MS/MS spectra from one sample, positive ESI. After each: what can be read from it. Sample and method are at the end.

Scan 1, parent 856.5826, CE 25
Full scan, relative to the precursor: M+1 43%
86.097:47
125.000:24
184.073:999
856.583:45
Lipid PC 42:9 (C50H82NO8P, [M+H]+); chains and positions are not fixed. Observed at 469 s.
Fragment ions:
- 86.097 = C5H12N+
- 184.073 = C5H15NO4P+
- 856.583 = precursor

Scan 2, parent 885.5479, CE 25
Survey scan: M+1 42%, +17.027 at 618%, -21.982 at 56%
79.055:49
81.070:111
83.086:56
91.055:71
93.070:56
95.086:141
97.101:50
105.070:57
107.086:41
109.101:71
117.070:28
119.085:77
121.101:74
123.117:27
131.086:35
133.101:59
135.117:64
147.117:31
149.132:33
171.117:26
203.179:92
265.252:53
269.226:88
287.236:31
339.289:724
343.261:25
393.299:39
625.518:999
C47H82O13P+; most likely C47H81O13P as [M+H]+. No structure assigned. Class: Glycerophospholipids. Observed at 466 s.
Fragment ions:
- 79.055 = C6H7+
- 81.070 = C6H9+
- 83.086 = C6H11+
- 91.055 = C7H7+
- 93.070 = C7H9+
- 95.086 = C7H11+
- 97.101 = C7H13+
- 105.070 = C8H9+
- 107.086 = C8H11+
- 109.101 = C8H13+
- 119.085 = C9H11+
- 121.101 = C9H13+
- 133.101 = C10H13+
- 135.117 = C10H15+
- 203.179 = C15H23+
- 265.252 = C18H33O+
- 269.226 = C20H29+
- 339.289 = C21H39O3+

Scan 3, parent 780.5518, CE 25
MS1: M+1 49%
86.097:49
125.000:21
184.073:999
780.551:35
C44H79NO8P+; most likely C44H78NO8P as [M+H]+. No structure assigned. Class: Glycerophospholipids. Observed at 465 s.
Fragment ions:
- 86.097 = C5H12N+
- 184.073 = C5H15NO4P+
- 780.551 = precursor

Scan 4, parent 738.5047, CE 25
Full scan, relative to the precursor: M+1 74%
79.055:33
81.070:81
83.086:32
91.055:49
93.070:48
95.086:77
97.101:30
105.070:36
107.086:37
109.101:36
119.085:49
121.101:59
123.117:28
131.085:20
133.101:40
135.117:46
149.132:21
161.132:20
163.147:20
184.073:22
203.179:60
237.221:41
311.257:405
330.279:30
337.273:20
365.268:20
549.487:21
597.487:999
[M+H]+ of PE 36:5, C41H72NO8P (rule-based lipid annotation). Observed at 469 s.
Fragment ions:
- 81.070 = C6H9+
- 91.055 = C7H7+
- 93.070 = C7H9+
- 95.086 = C7H11+
- 119.085 = C9H11+
- 121.101 = C9H13+
- 135.117 = C10H15+
- 203.179 = C15H23+
- 237.221 = C16H29O+
- 311.257 = C19H35O3+

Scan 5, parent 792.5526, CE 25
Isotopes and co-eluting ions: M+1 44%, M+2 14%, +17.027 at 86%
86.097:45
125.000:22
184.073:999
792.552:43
Tentative composition C45H79NO8P+. Observed at 468 s.
Fragment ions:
- 86.097 = C5H12N+
- 184.073 = C5H15NO4P+
- 792.552 = precursor

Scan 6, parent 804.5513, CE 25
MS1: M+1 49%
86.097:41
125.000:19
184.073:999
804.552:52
C46H79NO8P+; most likely C46H78NO8P as [M+H]+. No structure assigned. Class: Glycerophospholipids. Observed at 463 s.
Fragment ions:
- 86.097 = C5H12N+
- 184.073 = C5H15NO4P+
- 804.552 = precursor

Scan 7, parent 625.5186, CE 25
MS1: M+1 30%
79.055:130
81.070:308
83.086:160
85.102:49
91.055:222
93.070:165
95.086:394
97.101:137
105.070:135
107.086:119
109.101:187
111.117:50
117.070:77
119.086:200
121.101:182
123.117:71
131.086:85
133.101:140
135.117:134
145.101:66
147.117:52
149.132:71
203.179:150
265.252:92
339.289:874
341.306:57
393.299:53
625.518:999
The ion is C41H69O4+. Class: Glycerolipids. Observed at 465 s.
Fragment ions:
- 79.055 = C6H7+
- 81.070 = C6H9+
- 83.086 = C6H11+
- 85.102 = C6H13+
- 91.055 = C7H7+
- 93.070 = C7H9+
- 95.086 = C7H11+
- 97.101 = C7H13+
- 105.070 = C8H9+
- 107.086 = C8H11+
- 109.101 = C8H13+
- 111.117 = C8H15+
- 117.070 = C9H9+
- 119.086 = C9H11+
- 121.101 = C9H13+
- 123.117 = C9H15+
- 131.086 = C10H11+
- 133.101 = C10H13+
- 135.117 = C10H15+
- 145.101 = C11H13+
- 147.117 = C11H15+
- 149.132 = C11H17+
- 203.179 = C15H23+
- 265.252 = C18H33O+
- 339.289 = C21H39O3+
- 341.306 = C21H41O3+
- 393.299 = C24H41O4+
- 625.518 = precursor

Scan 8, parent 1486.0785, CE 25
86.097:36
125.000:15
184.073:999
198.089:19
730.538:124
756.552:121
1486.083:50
No annotation. Observed at 466 s.

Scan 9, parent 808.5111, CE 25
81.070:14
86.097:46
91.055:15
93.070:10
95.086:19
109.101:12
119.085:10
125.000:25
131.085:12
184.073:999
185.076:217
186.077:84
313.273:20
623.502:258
Lipid PS 38:6 (C44H74NO10P, [M+H]+); chains and positions are not fixed. Observed at 463 s.
Fragment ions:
- 86.097 = C5H12N+
- 184.073 = C5H15NO4P+

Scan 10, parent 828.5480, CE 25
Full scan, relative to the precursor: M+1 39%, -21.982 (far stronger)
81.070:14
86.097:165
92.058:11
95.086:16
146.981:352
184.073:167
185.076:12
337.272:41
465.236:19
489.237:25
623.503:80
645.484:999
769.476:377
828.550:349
C46H80NNaO8P+; most likely C46H80NO8P as [M+Na]+. No structure assigned. Class: Glycerophospholipids. Observed at 466 s.
Fragment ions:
- 86.097 = C5H12N+
- 146.981 = C2H5NaO4P+
- 337.272 = C19H38NaO3+
- 769.476 = C43H71NaO8P+ (loss of C3H9N)
- 828.550 = precursor

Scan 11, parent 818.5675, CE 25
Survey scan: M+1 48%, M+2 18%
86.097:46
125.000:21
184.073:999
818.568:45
C47H81NO8P+; most likely C47H80NO8P as [M+H]+. No structure assigned. Class: Glycerophospholipids. Observed at 468 s.
Fragment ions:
- 86.097 = C5H12N+
- 184.073 = C5H15NO4P+
- 818.568 = precursor

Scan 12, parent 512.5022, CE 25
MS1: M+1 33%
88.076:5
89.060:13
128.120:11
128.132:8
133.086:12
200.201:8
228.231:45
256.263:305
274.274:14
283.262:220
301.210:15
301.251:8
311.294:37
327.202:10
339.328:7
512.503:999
The ion is C32H66NO3+. Observed at 463 s.
Fragment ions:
- 256.263 = C16H34NO+
- 274.274 = C16H36NO2+
- 283.262 = C18H35O2+
- 311.294 = C20H39O2+
- 512.503 = precursor

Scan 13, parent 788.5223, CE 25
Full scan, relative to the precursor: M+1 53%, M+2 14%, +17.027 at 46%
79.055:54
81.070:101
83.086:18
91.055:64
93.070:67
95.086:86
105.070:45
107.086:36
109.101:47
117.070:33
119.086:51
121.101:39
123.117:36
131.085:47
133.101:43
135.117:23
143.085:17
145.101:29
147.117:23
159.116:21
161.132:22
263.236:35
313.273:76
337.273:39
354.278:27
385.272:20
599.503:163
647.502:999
PE 40:8, C45H74NO8P, [M+H]+; phosphatidylethanolamine by its class-specific fragments. Observed at 466 s.
Fragment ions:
- 79.055 = C6H7+
- 81.070 = C6H9+
- 91.055 = C7H7+
- 93.070 = C7H9+
- 95.086 = C7H11+
- 105.070 = C8H9+
- 109.101 = C8H13+
- 119.086 = C9H11+
- 131.085 = C10H11+
- 133.101 = C10H13+
- 313.273 = C19H37O3+
- 599.503 = C39H67O4+

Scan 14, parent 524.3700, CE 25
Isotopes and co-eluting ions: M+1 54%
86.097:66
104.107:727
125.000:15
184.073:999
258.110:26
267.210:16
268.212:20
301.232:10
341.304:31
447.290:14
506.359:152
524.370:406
Fragments are those of a lysophosphatidylcholine. Mass fits LPC 18:0, C26H54NO7P, as [M+H]+. The spectrum gives chain length, not branching or attachment site. Observed at 461 s.
Fragment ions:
- 86.097 = C5H12N+
- 104.107 = C5H14NO+
- 184.073 = C5H15NO4P+
- 506.359 = C26H53NO6P+ (loss of H2O)
- 524.370 = precursor

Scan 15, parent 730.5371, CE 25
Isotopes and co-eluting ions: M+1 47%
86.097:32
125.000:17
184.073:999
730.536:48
The ion is C40H77NO8P+. Class: Glycerophospholipids. Observed at 465 s.
Fragment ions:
- 184.073 = C5H15NO4P+
- 730.536 = precursor

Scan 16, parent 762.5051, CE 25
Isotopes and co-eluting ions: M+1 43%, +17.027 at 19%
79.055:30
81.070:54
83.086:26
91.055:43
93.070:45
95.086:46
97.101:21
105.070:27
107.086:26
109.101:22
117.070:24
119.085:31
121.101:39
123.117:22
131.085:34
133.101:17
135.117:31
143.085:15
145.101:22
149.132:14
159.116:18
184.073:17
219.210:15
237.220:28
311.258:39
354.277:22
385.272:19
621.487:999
phosphatidylethanolamine; PE 38:7; C43H72NO8P; [M+H]+. Observed at 464 s.
Fragment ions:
- 81.070 = C6H9+
- 91.055 = C7H7+
- 93.070 = C7H9+
- 95.086 = C7H11+

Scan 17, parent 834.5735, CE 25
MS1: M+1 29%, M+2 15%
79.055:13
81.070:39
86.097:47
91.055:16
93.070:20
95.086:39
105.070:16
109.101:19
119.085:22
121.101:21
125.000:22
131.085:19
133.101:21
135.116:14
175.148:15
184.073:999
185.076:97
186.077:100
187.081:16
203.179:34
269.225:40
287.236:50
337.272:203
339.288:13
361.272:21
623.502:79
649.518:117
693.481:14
Unknown. Observed at 460 s.

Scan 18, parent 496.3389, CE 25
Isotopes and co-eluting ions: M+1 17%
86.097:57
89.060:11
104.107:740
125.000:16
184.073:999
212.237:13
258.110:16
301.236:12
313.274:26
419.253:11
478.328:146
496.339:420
Fragments are those of a lysophosphatidylcholine. Mass fits LPC 16:0, C24H50NO7P, as [M+H]+. Observed at 461 s.
Fragment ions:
- 86.097 = C5H12N+
- 104.107 = C5H14NO+
- 184.073 = C5H15NO4P+
- 478.328 = C24H49NO6P+ (loss of H2O)
- 496.339 = precursor

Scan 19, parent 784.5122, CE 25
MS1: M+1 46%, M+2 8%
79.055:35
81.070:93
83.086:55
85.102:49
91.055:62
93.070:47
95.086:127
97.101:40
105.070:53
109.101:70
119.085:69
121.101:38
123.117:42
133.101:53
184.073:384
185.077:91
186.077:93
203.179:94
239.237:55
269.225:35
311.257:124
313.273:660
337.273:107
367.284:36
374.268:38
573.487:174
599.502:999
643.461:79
[M+H]+ of PS 36:4, C42H74NO10P (rule-based lipid annotation). Sum composition; the individual chains are not resolved. Observed at 463 s.
Fragment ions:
- 81.070 = C6H9+
- 83.086 = C6H11+
- 85.102 = C6H13+
- 91.055 = C7H7+
- 93.070 = C7H9+
- 95.086 = C7H11+
- 97.101 = C7H13+
- 105.070 = C8H9+
- 109.101 = C8H13+
- 119.085 = C9H11+
- 123.117 = C9H15+
- 133.101 = C10H13+
- 203.179 = C15H23+
- 239.237 = C16H31O+
- 337.273 = C21H37O3+
- 573.487 = C37H65O4+
- 599.502 = C39H67O4+

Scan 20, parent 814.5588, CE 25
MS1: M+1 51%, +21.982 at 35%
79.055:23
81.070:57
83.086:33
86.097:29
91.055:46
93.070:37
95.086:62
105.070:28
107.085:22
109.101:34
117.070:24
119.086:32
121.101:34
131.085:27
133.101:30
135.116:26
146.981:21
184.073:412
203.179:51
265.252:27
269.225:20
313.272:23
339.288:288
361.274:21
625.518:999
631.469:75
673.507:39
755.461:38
The ion is C44H81NO10P+. Class: Glycerophospholipids. Observed at 468 s.
Fragment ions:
- 81.070 = C6H9+
- 91.055 = C7H7+
- 95.086 = C7H11+
- 184.073 = C5H15NO4P+
- 203.179 = C15H23+
- 339.288 = C21H39O3+
- 631.469 = C35H68O7P+

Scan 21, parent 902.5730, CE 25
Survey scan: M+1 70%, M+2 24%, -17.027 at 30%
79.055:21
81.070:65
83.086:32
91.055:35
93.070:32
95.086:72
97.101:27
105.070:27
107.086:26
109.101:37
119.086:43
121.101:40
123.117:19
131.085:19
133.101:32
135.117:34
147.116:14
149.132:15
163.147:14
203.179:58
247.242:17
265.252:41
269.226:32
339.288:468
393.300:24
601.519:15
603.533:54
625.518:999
Fragments are those of a phosphatidylinositol. Mass fits PI 38:5, C47H81O13P, as [M+NH4]+. Observed at 464 s.
Fragment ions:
- 81.070 = C6H9+
- 95.086 = C7H11+
- 119.086 = C9H11+
- 121.101 = C9H13+
- 203.179 = C15H23+
- 265.252 = C18H33O+
- 339.288 = C21H39O3+

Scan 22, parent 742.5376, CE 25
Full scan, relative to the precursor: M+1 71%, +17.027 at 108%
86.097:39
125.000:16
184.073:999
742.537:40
C41H77NO8P+; most likely C41H76NO8P as [M+H]+. No structure assigned. Class: Glycerophospholipids. Observed at 462 s.
Fragment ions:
- 184.073 = C5H15NO4P+
- 742.537 = precursor

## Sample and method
Source: Mus musculus
Acquired on: Thermo Q Exactive Plus Orbitrap
Study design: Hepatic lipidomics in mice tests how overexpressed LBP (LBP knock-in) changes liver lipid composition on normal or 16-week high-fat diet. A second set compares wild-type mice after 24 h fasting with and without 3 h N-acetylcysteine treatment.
Run details: treatment: 24 h fasting, no NAC; genotype: wild type; method: positive mode, reversed phase C18; material: liver; chromatography: Reversed phase; ACQUITY UPLC CSH C18 (100 x 2.1mm,1.7um)
Data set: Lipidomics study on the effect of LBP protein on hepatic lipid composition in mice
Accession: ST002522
